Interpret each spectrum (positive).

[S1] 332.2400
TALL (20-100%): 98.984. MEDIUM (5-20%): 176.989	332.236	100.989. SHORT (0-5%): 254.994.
Unassigned. It comes off at 559 s.

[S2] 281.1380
TALL (20-100%): 105.034 [C7H5O+]	163.075 [C10H11O2+]	83.049 [C5H7O+]	101.060 [C5H9O2+]. MEDIUM (5-20%): 164.079	123.044 [C7H7O2+]	159.102 [C8H15O3+]	106.037. SHORT (0-5%): 181.086	95.049.
C15H21O5+; most likely C15H20O5 as [M+H]+. No structure assigned. It comes off at 562 s.

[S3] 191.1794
TALL (20-100%): 135.117 [C10H15+ (loss of C4H8)]	191.179 [C14H23+ (precursor)]	121.101 [C9H13+ (loss of C5H10)]	107.086 [C8H11+ (loss of C6H12)]. MEDIUM (5-20%): 83.086 [C6H11+]	136.120	149.133 [C11H17+ (loss of C3H6)]	119.086 [C9H11+ (loss of C5H12)]	93.070 [C7H9+ (loss of C7H14)]	119.049.
The ion is C14H23+. It comes off at 563 s.

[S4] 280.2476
TALL (20-100%): 151.097 [C6H15O4+]	89.060. MEDIUM (5-20%): 133.086	152.100	263.221 [C14H31O4+ (loss of NH3)]	107.070 [C4H11O3+]. SHORT (0-5%): 90.063.
C14H34NO4+; most likely C14H30O4 as [M+NH4]+. No structure assigned. It comes off at 567 s.
Possible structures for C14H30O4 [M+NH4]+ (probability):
  2-[2-(2-octoxyethoxy)ethoxy]ethanol, CCCCCCCCOCCOCCOCCO: 0.43
  other: 0.57

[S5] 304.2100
TALL (20-100%): 241.143 [C13H21O4+ (loss of C2H9NO)]	153.127 [C10H17O+]	223.133 [C13H19O3+ (loss of C2H11NO2)]	255.159 [C14H23O4+ (loss of CH7NO)]	205.122 [C13H17O2+ (loss of C2H13NO3)]	242.147. MEDIUM (5-20%): 286.252	177.127 [C12H17O+]	117.055 [C5H9O3+]	187.112 [C13H15O+].
C15H30NO5+; most likely C15H26O5 as [M+NH4]+. No structure assigned. It comes off at 568 s.

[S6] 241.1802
TALL (20-100%): 241.179 [C14H25O3+ (precursor)]	153.127 [C10H17O+ (loss of C4H8O2)]	95.086 [C7H11+]	107.086 [C8H11+]	109.101 [C8H13+]	135.117 [C10H15+]	81.070 [C6H9+]. MEDIUM (5-20%): 191.179	121.101 [C9H13+]	223.169 [C14H23O2+ (loss of H2O)].
The ion is C14H25O3+. It comes off at 569 s.

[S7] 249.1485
TALL (20-100%): 249.149 [C15H21O3+ (precursor)]. MEDIUM (5-20%): 147.080 [C10H11O+]	193.086 [C11H13O3+ (loss of C4H8)]	115.075 [C6H11O2+]	175.075 [C11H11O2+ (loss of C4H10O)]. SHORT (0-5%): 119.086 [C9H11+]	165.091 [C10H13O2+ (loss of C5H8O)]	231.138 [C15H19O2+ (loss of H2O)]	95.086 [C7H11+]	121.101 [C9H13+].
The ion is C15H21O3+. It comes off at 571 s.

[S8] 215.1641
TALL (20-100%): 137.133 [C10H17+ (loss of C2H6O3)]	81.070 [C6H9+]	95.086 [C7H11+]	201.148 [C11H21O3+ (loss of CH2)]	147.117 [C11H15+ (loss of CH8O3)]	165.128 [C11H17O+ (loss of CH6O2)]. MEDIUM (5-20%): 93.070 [C7H9+]	183.138 [C11H19O2+ (loss of CH4O)]	138.136	97.101 [C7H13+].
C12H23O3+; most likely C12H22O3 as [M+H]+. No structure assigned. It comes off at 571 s.

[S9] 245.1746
TALL (20-100%): 149.133 [C11H17+ (loss of C2H8O4)]	245.174 [C13H25O4+ (precursor)]	167.143 [C11H19O+ (loss of C2H6O3)]	83.086 [C6H11+]	81.070 [C6H9+]	93.070 [C7H9+]	159.117 [C12H15+ (loss of CH10O4)]. MEDIUM (5-20%): 107.086 [C8H11+]	177.127 [C12H17O+ (loss of CH8O3)]	95.086 [C7H11+].
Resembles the [M+H]+ spectrum of Dodecanedioic acid (O=C(O)CCCCCCCCCCC(=O)O, m/z 231.1591); the precursor differs by +CH2. That gives C13H24O4 ([M+H]+). Likely change: one more CH2 (methylated form or homolog). Treat the relationship as a lead only. It comes off at 573 s.

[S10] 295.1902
TALL (20-100%): 221.117 [C13H17O3+ (loss of C4H10O)]	85.029 [C4H5O2+]	101.023 [C4H5O3+]	175.112 [C12H15O+]	193.122 [C12H17O2+]	139.112 [C9H15O+]	295.190 [C17H27O4+ (precursor)]	239.128 [C13H19O4+ (loss of C4H8)]	222.121. MEDIUM (5-20%): 163.075 [C10H11O2+].
The ion is C17H27O4+. It comes off at 577 s.

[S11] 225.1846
TALL (20-100%): 123.080 [C8H11O+]	95.086 [C7H11+]. MEDIUM (5-20%): 81.070 [C6H9+]	161.133 [C12H17+ (loss of C2H8O2)]	109.101 [C8H13+]	95.049 [C6H7O+]	123.117 [C9H15+]	97.065 [C6H9O+]	124.084	133.101.
The ion is C14H25O2+. It comes off at 577 s.

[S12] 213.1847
TALL (20-100%): 213.185 [C13H25O2+ (precursor)]	95.086 [C7H11+]	81.070 [C6H9+]	121.101	135.117 [C10H15+ (loss of C3H10O2)]	177.164 [C13H21+ (loss of 2 H2O)]	107.086 [C8H11+]. MEDIUM (5-20%): 83.086 [C6H11+]	97.101 [C7H13+]	93.070 [C7H9+].
C13H25O2+; most likely C13H24O2 as [M+H]+. No structure assigned. It comes off at 578 s.

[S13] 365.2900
TALL (20-100%): 173.154 [C10H21O2+]	117.091 [C6H13O2+]	115.112 [C7H15O+]	348.269	95.086 [C7H11+]	107.085 [C8H11+]	117.055 [C5H9O3+]	153.091 [C9H13O2+]	121.101 [C9H13+]	109.101 [C8H13+].
C19H41O6+; most likely C19H40O6 as [M+H]+. No structure assigned. Class: Organooxygen compounds. It comes off at 578 s.

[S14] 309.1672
TALL (20-100%): 309.167 [C15H26NaO5+ (precursor)]. SHORT (0-5%): 109.101 [C8H13+]	277.178	259.133	95.086 [C7H11+]	109.065 [C7H9O+]	277.146	81.070 [C6H9+]	291.197	165.091 [C10H13O2+].
C15H26NaO5+; most likely C15H26O5 as [M+Na]+. No structure assigned. This ion alone may not settle the call. It comes off at 581 s.

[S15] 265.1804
TALL (20-100%): 265.181 [C16H25O3+ (precursor)]. MEDIUM (5-20%): 209.117 [C12H17O3+ (loss of C4H8)]	219.175 [C15H23O+ (loss of CH2O2)]	191.107 [C12H15O2+ (loss of C4H10O)]	135.044 [C8H7O2+]	95.086 [C7H11+]. SHORT (0-5%): 247.169 [C16H23O2+ (loss of H2O)]	109.101 [C8H13+]	237.127	81.070 [C6H9+].
The ion is C16H25O3+. It comes off at 584 s.

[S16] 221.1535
TALL (20-100%): 221.154 [C14H21O2+ (precursor)]	175.148 [C13H19+ (loss of CH2O2)]	123.080 [C8H11O+ (loss of C6H10O)]	185.133 [C14H17+ (loss of 2 H2O)]	95.086 [C7H11+]	203.143 [C14H19O+ (loss of H2O)]	119.086 [C9H11+]	137.096 [C9H13O+ (loss of C5H8O)]	81.070 [C6H9+]	93.070 [C7H9+].
The ion is C14H21O2+. It comes off at 586 s.

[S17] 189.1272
TALL (20-100%): 189.127 [C13H17O+ (precursor)]	171.117 [C13H15+ (loss of H2O)]	156.094 [C12H12+•]. MEDIUM (5-20%): 159.117 [C12H15+ (loss of CH2O)]	172.120	145.101 [C11H13+ (loss of C2H4O)]	157.097. SHORT (0-5%): 147.117 [C11H15+ (loss of C2H2O)]	143.086 [C11H11+ (loss of C2H6O)]	133.101 [C10H13+ (loss of C3H4O)].
The ion is C13H17O+. It comes off at 589 s.

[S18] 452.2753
TALL (20-100%): 311.257 [C19H35O3+]	312.261	169.159 [C11H21O+]. MEDIUM (5-20%): 81.070 [C6H9+]	95.085 [C7H11+]	121.101 [C9H13+]	109.101 [C8H13+]	280.263 [C18H34NO+]	135.117 [C10H15+]	155.010 [C3H8O5P+].
[M+H]+ of LPE 16:1, C21H42NO7P (rule-based lipid annotation). The chain is known only by its carbons and double bonds. It comes off at 589 s.

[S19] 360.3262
TALL (20-100%): 360.327 [C24H42NO+ (precursor)]	114.128 [C7H16N+]	247.206 [C17H27O+]. MEDIUM (5-20%): 163.112 [C11H15O+]	177.128 [C12H17O+]	248.209	191.143 [C13H19O+]	115.131. SHORT (0-5%): 342.314 [C24H40N+ (loss of H2O)]	149.096 [C10H13O+].
The ion is C24H42NO+. It comes off at 590 s.

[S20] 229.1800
TALL (20-100%): 215.164 [C12H23O3+ (loss of CH2)]	95.086 [C7H11+]	81.070 [C6H9+]	109.101 [C8H13+]	151.148 [C11H19+ (loss of C2H6O3)]	83.086 [C6H11+]	161.133 [C12H17+ (loss of CH8O3)]	121.101 [C9H13+]	216.168. MEDIUM (5-20%): 101.006.
C13H25O3+; most likely C13H24O3 as [M+H]+. No structure assigned. It comes off at 594 s.

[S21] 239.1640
TALL (20-100%): 95.086 [C7H11+]	109.101 [C8H13+]	81.070 [C6H9+]	175.148 [C13H19+ (loss of CH2O2 + H2O)]	119.086 [C9H11+]	137.096 [C9H13O+]	83.086 [C6H11+]	133.101 [C10H13+]	123.080 [C8H11O+]	93.070 [C7H9+].
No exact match. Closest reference: Brassylic acid, O=C(O)CCCCCCCCCCCC(=O)O ([M+H-H2O]+ 227.1642), shifted by +12.0000 (+C). Ion formula C14H23O3+. The link is tentative. It comes off at 598 s.

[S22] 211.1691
TALL (20-100%): 95.086 [C7H11+]	211.169 [C13H23O2+ (precursor)]	109.101 [C8H13+]	123.081 [C8H11O+ (loss of C5H12O)]	97.101 [C7H13+]	141.091 [C8H13O2+ (loss of C5H10)]	165.164 [C12H21+ (loss of CH2O2)]	123.117 [C9H15+ (loss of C4H8O2)]	83.086 [C6H11+]	81.070 [C6H9+].
The ion is C13H23O2+. It comes off at 603 s.

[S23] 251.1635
TALL (20-100%): 211.169	95.086 [C7H11+]	251.164 [C15H23O3+ (precursor)]	149.023	109.101 [C8H13+]. MEDIUM (5-20%): 123.080 [C8H11O+]	215.180	81.070 [C6H9+]	165.164 [C12H21+ (loss of C3H2O3)]	175.148 [C13H19+ (loss of C2H4O3)].
The ion is C15H23O3+. It comes off at 603 s.

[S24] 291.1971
TALL (20-100%): 249.185 [C16H25O2+ (loss of C2H2O)]	291.198 [C18H27O3+ (precursor)]	250.188. SHORT (0-5%): 233.154	89.060.
The ion is C18H27O3+. It comes off at 606 s.

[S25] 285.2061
TALL (20-100%): 235.169 [C15H23O2+ (loss of CH6O2)]	236.173. MEDIUM (5-20%): 189.164 [C14H21+ (loss of C2H8O4)]	207.174 [C14H23O+ (loss of C2H6O3)]	95.086 [C7H11+]	133.101 [C10H13+]	217.159 [C15H21O+ (loss of CH8O3)]	199.148 [C15H19+ (loss of CH10O4)]	271.190 [C15H27O4+ (loss of CH2)]	253.180 [C15H25O3+ (loss of CH4O)].
C16H29O4+; most likely C16H28O4 as [M+H]+. No structure assigned. It comes off at 606 s.

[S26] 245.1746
TALL (20-100%): 135.117 [C10H15+]	231.159 [C12H23O4+ (loss of CH2)]	153.127 [C10H17O+ (loss of C3H8O3)]	163.112 [C11H15O+ (loss of C2H10O3)]	83.086 [C6H11+]	97.065 [C6H9O+]. MEDIUM (5-20%): 232.163	107.086 [C8H11+]	93.070 [C7H9+]	95.086 [C7H11+].
C13H25O4+; most likely C13H24O4 as [M+H]+. No structure assigned. It comes off at 610 s.
Possible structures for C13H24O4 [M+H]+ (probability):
  Dimethyl undecanedioate, COC(=O)CCCCCCCCCC(=O)OC: 0.14
  12-methoxy-12-oxododecanoic acid, COC(=O)CCCCCCCCCCC(=O)O: 0.04
  other: 0.82

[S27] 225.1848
TALL (20-100%): 113.060 [C6H9O2+]	225.184 [C14H25O2+ (precursor)]	95.086 [C7H11+]	109.101 [C8H13+]	161.970	117.980	81.070 [C6H9+]	81.034 [C5H5O+]	83.086 [C6H11+]	197.190 [C13H25O+ (loss of CO)].
The ion is C14H25O2+. It comes off at 611 s.

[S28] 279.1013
TALL (20-100%): 223.076 [C15H11O2+ (loss of C3H4O)]	251.070 [C16H11O3+ (loss of C2H4)]	195.080 [C14H11O+ (loss of C4H4O2)]	167.086 [C13H11+]	224.079. MEDIUM (5-20%): 233.060 [C16H9O2+ (loss of C2H6O)]	163.058	177.072	252.074	191.089.
C18H15O3+; most likely C18H14O3 as [M+H]+. No structure assigned. It comes off at 614 s.
Possible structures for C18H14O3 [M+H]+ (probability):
  2-ethoxy-3-phenylnaphthalene-1,4-dione, CCOC1=C(c2ccccc2)C(=O)c2ccccc2C1=O: 0.34
  2-ethoxy-6-phenylnaphthalene-1,4-dione, CCOC1=CC(=O)c2cc(-c3ccccc3)ccc2C1=O: 0.12
  2-(4-ethoxyphenyl)naphthalene-1,4-dione, CCOc1ccc(C2=CC(=O)c3ccccc3C2=O)cc1: 0.05
  2-ethoxy-5-phenylnaphthalene-1,4-dione, CCOC1=CC(=O)c2c(cccc2-c2ccccc2)C1=O: 0.03
  other: 0.46

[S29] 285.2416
TALL (20-100%): 95.086 [C7H11+]	81.070 [C6H9+]	109.101 [C8H13+]	271.190	225.221 [C15H29O+ (loss of C2H4O2)]	123.117 [C9H15+]	83.086 [C6H11+]	207.211 [C15H27+ (loss of C2H6O3)]	97.101 [C7H13+]. MEDIUM (5-20%): 189.164 [C14H21+ (loss of C3H12O3)].
The ion is C17H33O3+. It comes off at 614 s.

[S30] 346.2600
TALL (20-100%): 251.200 [C16H27O2+ (loss of C2H9NO3)]	201.164 [C15H21+]	219.175 [C15H23O+]	95.086 [C7H11+]	81.070 [C6H9+]	109.101 [C8H13+]	139.075 [C8H11O2+]	135.117 [C10H15+]	265.180 [C16H25O3+ (loss of C2H11NO2)]	121.101 [C9H13+].
C18H36NO5+; most likely C18H32O5 as [M+NH4]+. No structure assigned. It comes off at 615 s.

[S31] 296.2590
TALL (20-100%): 279.231 [C18H31O2+ (loss of NH3)]	153.128 [C10H17O+]	95.086 [C7H11+]	81.070 [C6H9+]	135.117 [C10H15+]	121.101 [C9H13+]	109.101 [C8H13+]	93.070 [C7H9+]	107.086 [C8H11+]	261.221 [C18H29O+ (loss of H2O + NH3)].
The ion is C18H34NO2+. It comes off at 618 s.

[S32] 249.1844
TALL (20-100%): 249.184 [C16H25O2+ (precursor)]	193.122 [C12H17O2+ (loss of C4H8)]. MEDIUM (5-20%): 194.126	137.060 [C8H9O2+]. SHORT (0-5%): 95.086 [C7H11+]	81.070 [C6H9+]	121.101 [C9H13+]	109.101 [C8H13+]	209.190	93.070.
C16H25O2+; most likely C16H24O2 as [M+H]+. No structure assigned. It comes off at 619 s.
Possible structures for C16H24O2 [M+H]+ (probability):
  3',5'-Bis(tert-butyl)-4'-hydroxyacetophenone, CC(=O)c1cc(C(C)(C)C)c(O)c(C(C)(C)C)c1: 0.36
  other: 0.64

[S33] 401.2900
TALL (20-100%): 401.287 [C22H41O6+ (precursor)]	303.195 [C19H27O3+ (loss of C3H14O3)]	95.086 [C7H11+]	81.070 [C6H9+]	109.101 [C8H13+]. MEDIUM (5-20%): 151.096 [C6H15O4+]	109.028 [C6H5O2+]	83.086 [C6H11+]	81.034 [C5H5O+]	127.039 [C6H7O3+].
Ion formula probably C22H41O6+. It comes off at 621 s.

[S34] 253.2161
TALL (20-100%): 95.086 [C7H11+]	81.070 [C6H9+]	109.101 [C8H13+]	217.195 [C16H25+ (loss of 2 H2O)]	123.117 [C9H15+]	83.086 [C6H11+]	235.206 [C16H27O+ (loss of H2O)]. MEDIUM (5-20%): 97.101 [C7H13+]	137.132 [C10H17+]	161.133.
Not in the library, but it fragments like FA 20:2 offset by -56.0626 = -C4H8. Formula C16H28O2, [M+H]+. Most simply C4H8 fewer (shorter chain), position undetermined. The formula is firmer than the structure. It comes off at 623 s.

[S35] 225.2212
TALL (20-100%): 95.086 [C7H11+]	81.070 [C6H9+]	109.101 [C8H13+]	161.970	83.086 [C6H11+]	123.117 [C9H15+]	85.101 [C6H13+]. MEDIUM (5-20%): 117.980	85.065 [C5H9O+]	97.101 [C7H13+].
The ion is C15H29O+. It comes off at 625 s.

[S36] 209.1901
TALL (20-100%): 209.190 [C14H25O+ (precursor)]	167.143 [C11H19O+ (loss of C3H6)]	153.127 [C10H17O+ (loss of C4H8)]. MEDIUM (5-20%): 111.080 [C7H11O+ (loss of C7H14)]	125.096 [C8H13O+ (loss of C6H12)]	95.086 [C7H11+]	83.049 [C5H7O+]	135.117 [C10H15+ (loss of C4H10O)]	109.101 [C8H13+]	97.065 [C6H9O+].
The ion is C14H25O+. It comes off at 626 s.

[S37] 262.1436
TALL (20-100%): 262.143 [C15H20NO3+ (precursor)]. MEDIUM (5-20%): 121.101 [C9H13+]	95.086 [C7H11+]	81.070 [C6H9+]. SHORT (0-5%): 133.101 [C10H13+]	147.117 [C11H15+]	107.086 [C8H11+]	109.101 [C8H13+]	203.180	135.117 [C10H15+].
The ion is C15H20NO3+. It comes off at 627 s.

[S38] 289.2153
TALL (20-100%): 85.065 [C5H9O+]	289.215 [C19H29O2+ (precursor)]	271.205 [C19H27O+ (loss of H2O)]	166.098. MEDIUM (5-20%): 215.143 [C15H19O+ (loss of C4H10O)]	124.087	133.101 [C10H13+]	272.208	187.148 [C14H19+]	95.086 [C7H11+].
The ion is C19H29O2+. It comes off at 627 s.

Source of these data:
Source given for the study: environmental samples
Acquired on: Q Exactive
Preparation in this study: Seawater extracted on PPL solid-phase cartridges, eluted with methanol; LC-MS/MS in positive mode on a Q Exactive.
Extract: PPL solid-phase extraction
Method: positive mode
Material: seawater dissolved organic matter
Dataset: Marine DOM Hawaii K-Bay Survey
